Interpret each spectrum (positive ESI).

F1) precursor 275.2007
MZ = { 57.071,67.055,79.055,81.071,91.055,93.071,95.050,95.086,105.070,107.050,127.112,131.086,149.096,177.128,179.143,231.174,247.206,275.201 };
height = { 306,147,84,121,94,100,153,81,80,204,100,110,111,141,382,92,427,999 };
Ion formula C18H27O2+; adduct and structure open. Energy setting: 30.
Fragment ions: 57.071 = C4H9+; 67.055 = C5H7+; 79.055 = C6H7+; 81.071 = C6H9+; 91.055 = C7H7+; 93.071 = C7H9+; 95.050 = C6H7O+; 95.086 = C7H11+; 105.070 = C8H9+; 107.050 = C7H7O+; 127.112 = C8H15O+; 131.086 = C10H11+; 149.096 = C10H13O+; 177.128 = C12H17O+ (loss of C6H10O); 179.143 = C12H19O+ (loss of C6H8O); 231.174 = C16H23O+ (loss of C2H4O); 247.206 = C17H27O+ (loss of CO); 275.201 = C18H27O2+ (precursor)

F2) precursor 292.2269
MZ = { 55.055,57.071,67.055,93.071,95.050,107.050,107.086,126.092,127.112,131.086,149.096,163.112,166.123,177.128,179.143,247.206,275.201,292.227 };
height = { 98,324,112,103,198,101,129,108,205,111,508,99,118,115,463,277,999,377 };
Best ion formula, uncertain: C18H30NO2+. Energy setting: 30.
Fragment ions: 55.055 = C4H7+; 57.071 = C4H9+; 67.055 = C5H7+; 93.071 = C7H9+; 95.050 = C6H7O+; 107.050 = C7H7O+; 107.086 = C8H11+; 126.092 = C7H12NO+; 127.112 = C8H15O+; 131.086 = C10H11+; 149.096 = C10H13O+; 163.112 = C11H15O+; 166.123 = C10H16NO+; 177.128 = C12H17O+; 179.143 = C12H19O+; 247.206 = C17H27O+ (loss of CH3NO); 275.201 = C18H27O2+ (loss of NH3); 292.227 = C18H30NO2+ (precursor)

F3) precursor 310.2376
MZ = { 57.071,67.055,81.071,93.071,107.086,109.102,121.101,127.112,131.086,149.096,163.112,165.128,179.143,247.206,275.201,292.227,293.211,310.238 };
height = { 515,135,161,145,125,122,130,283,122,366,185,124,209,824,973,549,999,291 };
Ion formula C18H32NO3+; adduct and structure open. Energy setting: 30.
Fragment ions: 57.071 = C4H9+; 67.055 = C5H7+; 81.071 = C6H9+; 93.071 = C7H9+; 107.086 = C8H11+; 109.102 = C8H13+; 121.101 = C9H13+; 127.112 = C8H15O+; 131.086 = C10H11+; 149.096 = C10H13O+; 163.112 = C11H15O+; 165.128 = C11H17O+; 179.143 = C12H19O+; 247.206 = C17H27O+ (loss of CH5NO2); 275.201 = C18H27O2+ (loss of H2O + NH3); 292.227 = C18H30NO2+ (loss of H2O); 293.211 = C18H29O3+ (loss of NH3); 310.238 = C18H32NO3+ (precursor)

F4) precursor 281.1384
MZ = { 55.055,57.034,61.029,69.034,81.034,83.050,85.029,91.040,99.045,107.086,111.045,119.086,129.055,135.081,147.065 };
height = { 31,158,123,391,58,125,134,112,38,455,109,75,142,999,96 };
Ion formula C15H21O5+; adduct and structure open. Energy setting: 30.
Structure candidates for C15H22O6 [M+H-H2O]+, most likely first: 27% Cc1ccc(C2OC(CO)C(O)C(C(O)CO)O2)cc1C; 9% Cc1ccc(C2OCC(O)C(C(O)C(O)CO)O2)cc1C; 7% Cc1ccc(C2OCC(O)C(C(O)C(O)CO)O2)c(C)c1; 57% other
Fragment ions: 57.034 = C3H5O+; 61.029 = C2H5O2+; 69.034 = C4H5O+; 81.034 = C5H5O+; 83.050 = C5H7O+; 85.029 = C4H5O2+; 91.040 = C3H7O3+; 107.086 = C8H11+; 111.045 = C6H7O2+; 119.086 = C9H11+; 129.055 = C6H9O3+; 135.081 = C9H11O+; 147.065 = C6H11O4+

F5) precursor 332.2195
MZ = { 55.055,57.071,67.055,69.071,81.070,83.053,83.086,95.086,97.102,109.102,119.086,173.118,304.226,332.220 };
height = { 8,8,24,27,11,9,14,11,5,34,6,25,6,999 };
Ion formula C18H31NNaO3+; adduct and structure open. This ion alone may not settle the call. Energy setting: 30.
Fragment ions: 55.055 = C4H7+; 57.071 = C4H9+; 67.055 = C5H7+; 69.071 = C5H9+; 81.070 = C6H9+; 83.086 = C6H11+; 95.086 = C7H11+; 97.102 = C7H13+; 109.102 = C8H13+; 119.086 = C9H11+; 173.118 = C9H17O3+; 304.226 = C17H31NNaO2+ (loss of CO); 332.220 = C18H31NNaO3+ (precursor)

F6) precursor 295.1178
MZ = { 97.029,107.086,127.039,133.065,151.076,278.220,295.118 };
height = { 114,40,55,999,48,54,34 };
Ion formula C15H19O6+; adduct and structure open. Energy setting: 30.
Fragment ions: 97.029 = C5H5O2+; 107.086 = C8H11+; 127.039 = C6H7O3+; 133.065 = C9H9O+; 151.076 = C9H11O2+; 295.118 = C15H19O6+ (precursor)

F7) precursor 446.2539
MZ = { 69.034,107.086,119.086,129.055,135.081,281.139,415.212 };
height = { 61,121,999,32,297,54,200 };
Likely formula C25H32O6 ([M+NH4]+, ion C25H36NO6+). Energy setting: 30.
Structure candidates for C25H32O6 [M+NH4]+, most likely first: 13% Cc1ccc(C2OC(C(O)CO)C3OC(c4ccc(C)c(C)c4)OC(C)C3O2)cc1C; 9% Cc1ccc(C2OC3COC(c4ccc(C(C)C)cc4)OC3C(C(O)CO)O2)cc1C; 5% Cc1ccc(C2OCC3OC(c4ccc(C(C)C)cc4)OC(C(O)CO)C3O2)cc1C; 73% other
Fragment ions: 69.034 = C4H5O+; 107.086 = C8H11+; 119.086 = C9H11+; 135.081 = C9H11O+; 281.139 = C15H21O5+; 415.212 = C24H31O6+ (loss of CH5N)

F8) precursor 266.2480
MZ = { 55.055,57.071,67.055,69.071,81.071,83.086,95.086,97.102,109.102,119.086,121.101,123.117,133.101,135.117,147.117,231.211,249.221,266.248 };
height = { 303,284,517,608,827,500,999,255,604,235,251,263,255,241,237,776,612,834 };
Ion formula C17H32NO+; adduct and structure open. Energy setting: 30.
Fragment ions: 55.055 = C4H7+; 57.071 = C4H9+; 67.055 = C5H7+; 69.071 = C5H9+; 81.071 = C6H9+; 83.086 = C6H11+; 95.086 = C7H11+; 97.102 = C7H13+; 109.102 = C8H13+; 119.086 = C9H11+; 121.101 = C9H13+; 123.117 = C9H15+; 133.101 = C10H13+; 135.117 = C10H15+; 231.211 = C17H27+ (loss of H2O + NH3); 249.221 = C17H29O+ (loss of NH3); 266.248 = C17H32NO+ (precursor)
